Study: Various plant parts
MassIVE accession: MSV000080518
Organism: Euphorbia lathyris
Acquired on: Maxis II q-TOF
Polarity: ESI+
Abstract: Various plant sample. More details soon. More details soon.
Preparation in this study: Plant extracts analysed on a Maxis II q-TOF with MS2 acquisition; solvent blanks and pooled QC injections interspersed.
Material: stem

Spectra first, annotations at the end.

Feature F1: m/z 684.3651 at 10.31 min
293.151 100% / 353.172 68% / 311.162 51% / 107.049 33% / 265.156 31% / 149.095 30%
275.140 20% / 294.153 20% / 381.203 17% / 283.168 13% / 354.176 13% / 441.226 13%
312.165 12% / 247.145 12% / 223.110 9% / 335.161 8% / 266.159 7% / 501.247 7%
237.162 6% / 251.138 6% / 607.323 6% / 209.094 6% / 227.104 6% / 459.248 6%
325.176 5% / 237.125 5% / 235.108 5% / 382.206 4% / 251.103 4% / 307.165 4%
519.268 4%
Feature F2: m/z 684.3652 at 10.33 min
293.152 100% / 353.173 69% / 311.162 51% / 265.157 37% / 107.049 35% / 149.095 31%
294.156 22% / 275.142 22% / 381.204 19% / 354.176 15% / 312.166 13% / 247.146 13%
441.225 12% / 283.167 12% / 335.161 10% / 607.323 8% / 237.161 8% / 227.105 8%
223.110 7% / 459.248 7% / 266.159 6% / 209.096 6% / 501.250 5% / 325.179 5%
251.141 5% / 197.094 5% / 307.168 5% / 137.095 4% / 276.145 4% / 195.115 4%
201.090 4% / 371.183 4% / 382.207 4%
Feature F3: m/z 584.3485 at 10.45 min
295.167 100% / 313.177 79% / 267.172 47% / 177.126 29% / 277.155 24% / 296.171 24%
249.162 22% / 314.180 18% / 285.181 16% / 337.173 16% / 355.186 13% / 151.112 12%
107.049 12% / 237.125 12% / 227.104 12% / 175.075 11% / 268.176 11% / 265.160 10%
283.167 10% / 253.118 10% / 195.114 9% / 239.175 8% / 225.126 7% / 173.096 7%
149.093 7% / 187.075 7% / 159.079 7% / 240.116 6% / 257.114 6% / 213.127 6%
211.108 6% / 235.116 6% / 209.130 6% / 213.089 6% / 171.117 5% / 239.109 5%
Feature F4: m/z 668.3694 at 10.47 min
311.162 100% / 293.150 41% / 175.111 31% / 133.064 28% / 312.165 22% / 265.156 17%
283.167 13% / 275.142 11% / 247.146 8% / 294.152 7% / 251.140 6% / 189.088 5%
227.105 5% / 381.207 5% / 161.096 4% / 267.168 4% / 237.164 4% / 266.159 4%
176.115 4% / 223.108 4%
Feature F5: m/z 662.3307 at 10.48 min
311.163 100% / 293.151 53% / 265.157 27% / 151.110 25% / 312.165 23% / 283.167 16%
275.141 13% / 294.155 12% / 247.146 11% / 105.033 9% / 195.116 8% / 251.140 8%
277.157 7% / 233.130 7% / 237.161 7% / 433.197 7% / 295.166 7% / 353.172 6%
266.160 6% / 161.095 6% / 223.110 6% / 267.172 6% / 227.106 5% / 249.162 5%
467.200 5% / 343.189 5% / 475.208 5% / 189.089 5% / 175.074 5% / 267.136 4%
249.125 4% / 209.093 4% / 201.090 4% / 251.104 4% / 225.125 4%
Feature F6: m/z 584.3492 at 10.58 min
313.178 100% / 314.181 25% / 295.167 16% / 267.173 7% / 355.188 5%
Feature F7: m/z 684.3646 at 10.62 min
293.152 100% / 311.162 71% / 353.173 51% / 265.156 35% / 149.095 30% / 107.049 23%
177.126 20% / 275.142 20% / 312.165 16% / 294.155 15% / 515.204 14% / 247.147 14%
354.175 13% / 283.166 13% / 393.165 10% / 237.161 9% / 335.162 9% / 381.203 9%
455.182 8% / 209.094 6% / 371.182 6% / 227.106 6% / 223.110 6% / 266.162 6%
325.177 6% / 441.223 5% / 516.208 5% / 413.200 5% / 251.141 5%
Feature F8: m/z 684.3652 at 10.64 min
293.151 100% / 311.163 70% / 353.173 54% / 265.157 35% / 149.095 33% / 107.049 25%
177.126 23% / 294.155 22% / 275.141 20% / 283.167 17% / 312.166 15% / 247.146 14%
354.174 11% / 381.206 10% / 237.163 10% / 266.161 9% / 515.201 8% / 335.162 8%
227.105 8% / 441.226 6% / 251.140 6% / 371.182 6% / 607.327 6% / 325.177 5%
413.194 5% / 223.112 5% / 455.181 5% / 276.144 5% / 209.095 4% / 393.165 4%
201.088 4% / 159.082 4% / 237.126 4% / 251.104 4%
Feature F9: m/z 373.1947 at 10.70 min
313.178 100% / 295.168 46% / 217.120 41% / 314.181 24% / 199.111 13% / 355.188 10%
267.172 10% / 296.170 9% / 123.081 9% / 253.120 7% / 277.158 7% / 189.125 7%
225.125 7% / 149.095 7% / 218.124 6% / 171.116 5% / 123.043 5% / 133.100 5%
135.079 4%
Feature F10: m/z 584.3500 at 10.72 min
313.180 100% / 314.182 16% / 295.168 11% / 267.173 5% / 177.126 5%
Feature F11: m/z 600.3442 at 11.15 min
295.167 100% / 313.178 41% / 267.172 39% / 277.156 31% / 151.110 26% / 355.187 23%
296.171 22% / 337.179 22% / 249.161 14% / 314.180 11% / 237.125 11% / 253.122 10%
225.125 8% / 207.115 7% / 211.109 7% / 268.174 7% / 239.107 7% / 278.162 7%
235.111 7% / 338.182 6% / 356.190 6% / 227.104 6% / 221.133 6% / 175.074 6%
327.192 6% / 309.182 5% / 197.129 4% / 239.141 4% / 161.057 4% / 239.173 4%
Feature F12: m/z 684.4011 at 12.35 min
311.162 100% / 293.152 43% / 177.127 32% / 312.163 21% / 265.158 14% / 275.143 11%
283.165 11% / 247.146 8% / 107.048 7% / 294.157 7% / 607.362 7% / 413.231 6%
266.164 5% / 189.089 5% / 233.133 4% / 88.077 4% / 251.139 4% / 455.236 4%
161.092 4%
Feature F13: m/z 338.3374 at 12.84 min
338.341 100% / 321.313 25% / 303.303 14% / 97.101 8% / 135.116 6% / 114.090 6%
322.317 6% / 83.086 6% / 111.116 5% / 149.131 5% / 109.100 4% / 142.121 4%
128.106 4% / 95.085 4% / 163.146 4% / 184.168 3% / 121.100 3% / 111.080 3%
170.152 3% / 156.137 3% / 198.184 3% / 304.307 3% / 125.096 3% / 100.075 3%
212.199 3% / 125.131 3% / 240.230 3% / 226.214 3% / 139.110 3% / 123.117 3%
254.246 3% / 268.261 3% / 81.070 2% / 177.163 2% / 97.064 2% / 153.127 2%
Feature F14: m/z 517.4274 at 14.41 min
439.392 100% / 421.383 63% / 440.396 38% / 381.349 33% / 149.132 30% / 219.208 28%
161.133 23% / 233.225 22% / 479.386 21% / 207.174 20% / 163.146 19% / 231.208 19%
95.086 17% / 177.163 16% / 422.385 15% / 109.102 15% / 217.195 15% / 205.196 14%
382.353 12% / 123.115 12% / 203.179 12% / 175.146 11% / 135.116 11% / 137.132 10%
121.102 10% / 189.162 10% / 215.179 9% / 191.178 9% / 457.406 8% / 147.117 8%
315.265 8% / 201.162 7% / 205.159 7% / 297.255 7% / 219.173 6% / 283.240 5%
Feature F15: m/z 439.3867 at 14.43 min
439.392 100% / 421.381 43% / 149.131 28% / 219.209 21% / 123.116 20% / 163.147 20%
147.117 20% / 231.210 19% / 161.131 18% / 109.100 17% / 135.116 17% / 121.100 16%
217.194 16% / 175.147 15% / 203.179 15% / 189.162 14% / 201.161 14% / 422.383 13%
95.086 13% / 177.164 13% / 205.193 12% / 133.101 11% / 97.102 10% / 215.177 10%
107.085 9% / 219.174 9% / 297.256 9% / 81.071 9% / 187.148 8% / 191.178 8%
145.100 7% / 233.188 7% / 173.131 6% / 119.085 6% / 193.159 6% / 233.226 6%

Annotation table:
F1 (684.3651): Ion C38H54NO10+, likely [M+NH4]+ of C38H50O10; structure open.
Assigned peaks: 607.323 C36H47O8+ (loss of C2H7NO2) | 519.268 C32H39O6+ | 501.247 C28H37O8+ | 459.248 C30H35O4+ | 441.226 C26H33O6+ | 381.203 C24H29O4+ | 353.172 C22H25O4+ | 335.161 C22H23O3+ | 325.176 C21H25O3+ | 311.162 C20H23O3+ | 307.165 C21H23O2+ | 293.151 C20H21O2+ | 283.168 C19H23O2+ | 275.140 C20H19O+ | 265.156 C19H21O+ | 247.145 C19H19+ | 237.162 C18H21+ | 237.125 C17H17O+ | 227.104 C15H15O2+ | 223.110 C16H15O+ | 209.094 C15H13O+ | 149.095 C10H13O+ | 107.049 C7H7O+
F2 (684.3652): Ion C38H54NO10+, likely [M+NH4]+ of C38H50O10; structure open. Likely class: Prenol lipids.
Assigned peaks: 607.323 C36H47O8+ (loss of C2H7NO2) | 501.250 C28H37O8+ | 459.248 C30H35O4+ | 441.225 C26H33O6+ | 381.204 C24H29O4+ | 371.183 C22H27O5+ | 353.173 C22H25O4+ | 335.161 C22H23O3+ | 325.179 C21H25O3+ | 311.162 C20H23O3+ | 307.168 C21H23O2+ | 293.152 C20H21O2+ | 283.167 C19H23O2+ | 275.142 C20H19O+ | 265.157 C19H21O+ | 251.141 C18H19O+ | 247.146 C19H19+ | 237.161 C18H21+ | 227.105 C15H15O2+ | 223.110 C16H15O+ | 209.096 C15H13O+ | 201.090 C13H13O2+ | 197.094 C14H13O+ | 195.115 C15H15+ | 149.095 C10H13O+ | 137.095 C9H13O+ | 107.049 C7H7O+
F3 (584.3485): The ion is C32H51NNaO7+. This ion alone may not settle the call.
Assigned peaks: 337.173 C20H26NaO3+ | 285.181 C17H26NaO2+ | 265.160 C19H21O+ | 253.118 C15H18NaO2+ | 239.109 C16H15O2+ | 235.116 C10H19O6+ | 213.127 C15H17O+ | 211.108 C13H16NaO+ | 187.075 C12H11O2+ | 175.075 C11H11O2+ | 173.096 C12H13O+ | 171.117 C13H15+ | 151.112 C10H15O+ | 149.093 C8H14NaO+ | 107.049 C7H7O+
F4 (668.3694): Ion C38H54NO9+, likely [M+NH4]+ of C38H50O9; structure open. Likely class: Prenol lipids.
Assigned peaks: 311.162 C20H23O3+ | 293.150 C20H21O2+ | 283.167 C19H23O2+ | 275.142 C20H19O+ | 265.156 C19H21O+ | 251.140 C18H19O+ | 247.146 C19H19+ | 237.164 C18H21+ | 227.105 C15H15O2+ | 175.111 C12H15O+ | 161.096 C11H13O+ | 133.064 C9H9O+
F5 (662.3307): Ion C38H48NO9+, likely [M+NH4]+ of C38H44O9; structure open.
Assigned peaks: 475.208 C29H31O6+ | 467.200 C27H31O7+ | 433.197 C27H29O5+ | 353.172 C22H25O4+ | 343.189 C21H27O4+ | 311.163 C20H23O3+ | 295.166 C20H23O2+ | 293.151 C20H21O2+ | 283.167 C19H23O2+ | 277.157 C20H21O+ | 275.141 C20H19O+ | 267.172 C19H23O+ | 267.136 C18H19O2+ | 265.157 C19H21O+ | 251.140 C18H19O+ | 251.104 C17H15O2+ | 249.162 C19H21+ | 249.125 C18H17O+ | 247.146 C19H19+ | 237.161 C18H21+ | 233.130 C18H17+ | 227.106 C15H15O2+ | 225.125 C16H17O+ | 223.110 C16H15O+ | 209.093 C15H13O+ | 201.090 C13H13O2+ | 195.116 C15H15+ | 189.089 C12H13O2+ | 175.074 C11H11O2+ | 161.095 C11H13O+ | 151.110 C10H15O+ | 105.033 C7H5O+
F6 (584.3492): The ion is C32H51NNaO7+. This ion alone may not settle the call.
F7 (684.3646): Ion C38H54NO10+, likely [M+NH4]+ of C38H50O10; structure open.
Assigned peaks: 441.223 C26H33O6+ | 413.200 C24H29O6+ | 393.165 C24H25O5+ | 381.203 C24H29O4+ | 353.173 C22H25O4+ | 335.162 C22H23O3+ | 325.177 C21H25O3+ | 311.162 C20H23O3+ | 293.152 C20H21O2+ | 283.166 C19H23O2+ | 275.142 C20H19O+ | 265.156 C19H21O+ | 251.141 C18H19O+ | 247.147 C19H19+ | 237.161 C18H21+ | 227.106 C15H15O2+ | 223.110 C16H15O+ | 209.094 C15H13O+ | 177.126 C12H17O+ | 149.095 C10H13O+ | 107.049 C7H7O+
F8 (684.3652): Ion C38H54NO10+, likely [M+NH4]+ of C38H50O10; structure open.
Assigned peaks: 607.327 C36H47O8+ (loss of C2H7NO2) | 441.226 C26H33O6+ | 413.194 C24H29O6+ | 393.165 C24H25O5+ | 381.206 C24H29O4+ | 353.173 C22H25O4+ | 335.162 C22H23O3+ | 325.177 C21H25O3+ | 311.163 C20H23O3+ | 293.151 C20H21O2+ | 283.167 C19H23O2+ | 275.141 C20H19O+ | 265.157 C19H21O+ | 251.140 C18H19O+ | 251.104 C17H15O2+ | 247.146 C19H19+ | 237.163 C18H21+ | 237.126 C17H17O+ | 227.105 C15H15O2+ | 223.112 C16H15O+ | 209.095 C15H13O+ | 177.126 C12H17O+ | 159.082 C11H11O+ | 149.095 C10H13O+ | 107.049 C7H7O+
F9 (373.1947): Unassigned.
F10 (584.3500): The ion is C32H51NNaO7+. This ion alone may not settle the call.
F11 (600.3442): Ion C34H50NO8+, likely [M+NH4]+ of C34H46O8; structure open.
Assigned peaks: 355.187 C22H27O4+ | 337.179 C22H25O3+ | 327.192 C21H27O3+ | 313.178 C20H25O3+ | 309.182 C21H25O2+ | 295.167 C20H23O2+ | 277.156 C20H21O+ | 267.172 C19H23O+ | 253.122 C17H17O2+ | 249.161 C19H21+ | 239.141 C17H19O+ | 239.107 C16H15O2+ | 237.125 C17H17O+ | 235.111 C17H15O+ | 227.104 C15H15O2+ | 225.125 C16H17O+ | 221.133 C17H17+ | 211.109 C15H15O+ | 207.115 C16H15+ | 175.074 C11H11O2+ | 151.110 C10H15O+
F12 (684.4011): No confident match or formula.
F13 (338.3374): Ion C22H44NO+, likely [M+H]+ of C22H43NO; structure open.
Assigned peaks: 338.341 C22H44NO+ precursor | 321.313 C22H41O+ (loss of NH3) | 303.303 C22H39+ (loss of H2O + NH3) | 268.261 C17H34NO+ (loss of C5H10) | 254.246 C16H32NO+ (loss of C6H12) | 240.230 C15H30NO+ (loss of C7H14) | 226.214 C14H28NO+ | 212.199 C13H26NO+ | 198.184 C12H24NO+ | 184.168 C11H22NO+ | 177.163 C13H21+ | 170.152 C10H20NO+ | 163.146 C12H19+ | 156.137 C9H18NO+ | 153.127 C10H17O+ | 149.131 C11H17+ | 142.121 C8H16NO+ | 139.110 C9H15O+ | 135.116 C10H15+ | 128.106 C7H14NO+ | 125.131 C9H17+ | 125.096 C8H13O+ | 123.117 C9H15+ | 121.100 C9H13+ | 114.090 C6H12NO+ | 111.116 C8H15+ | 111.080 C7H11O+ | 109.100 C8H13+ | 100.075 C5H10NO+ | 97.101 C7H13+ | 97.064 C6H9O+ | 95.085 C7H11+ | 83.086 C6H11+ | 81.070 C6H9+
F14 (517.4274): Best formula C33H56O4 as [M+H]+; not identified further.
Assigned peaks: 457.406 C31H53O2+ (loss of C2H4O2) | 439.392 C31H51O+ (loss of C2H6O3) | 421.383 C31H49+ (loss of C2H8O4) | 381.349 C28H45+ | 315.265 C22H35O+ | 297.255 C22H33+ | 283.240 C21H31+ | 233.225 C17H29+ | 231.208 C17H27+ | 219.208 C16H27+ | 219.173 C15H23O+ | 217.195 C16H25+ | 215.179 C16H23+ | 207.174 C14H23O+ | 205.196 C15H25+ | 205.159 C14H21O+ | 203.179 C15H23+ | 201.162 C15H21+ | 191.178 C14H23+ | 189.162 C14H21+ | 177.163 C13H21+ | 175.146 C13H19+ | 163.146 C12H19+ | 161.133 C12H17+ | 149.132 C11H17+ | 147.117 C11H15+ | 137.132 C10H17+ | 135.116 C10H15+ | 123.115 C9H15+ | 121.102 C9H13+ | 109.102 C8H13+ | 95.086 C7H11+
F15 (439.3867): The ion is C31H51O+. Likely class: Prenol lipids.
Assigned peaks: 439.392 C31H51O+ precursor | 421.381 C31H49+ (loss of H2O) | 297.256 C22H33+ | 233.226 C17H29+ | 233.188 C16H25O+ | 231.210 C17H27+ | 219.209 C16H27+ | 219.174 C15H23O+ | 217.194 C16H25+ | 215.177 C16H23+ | 205.193 C15H25+ | 203.179 C15H23+ | 201.161 C15H21+ | 193.159 C13H21O+ | 191.178 C14H23+ | 189.162 C14H21+ | 187.148 C14H19+ | 177.164 C13H21+ | 175.147 C13H19+ | 173.131 C13H17+ | 163.147 C12H19+ | 161.131 C12H17+ | 149.131 C11H17+ | 147.117 C11H15+ | 145.100 C11H13+ | 135.116 C10H15+ | 133.101 C10H13+ | 123.116 C9H15+ | 121.100 C9H13+ | 119.085 C9H11+ | 109.100 C8H13+ | 107.085 C8H11+ | 97.102 C7H13+ | 95.086 C7H11+ | 81.071 C6H9+
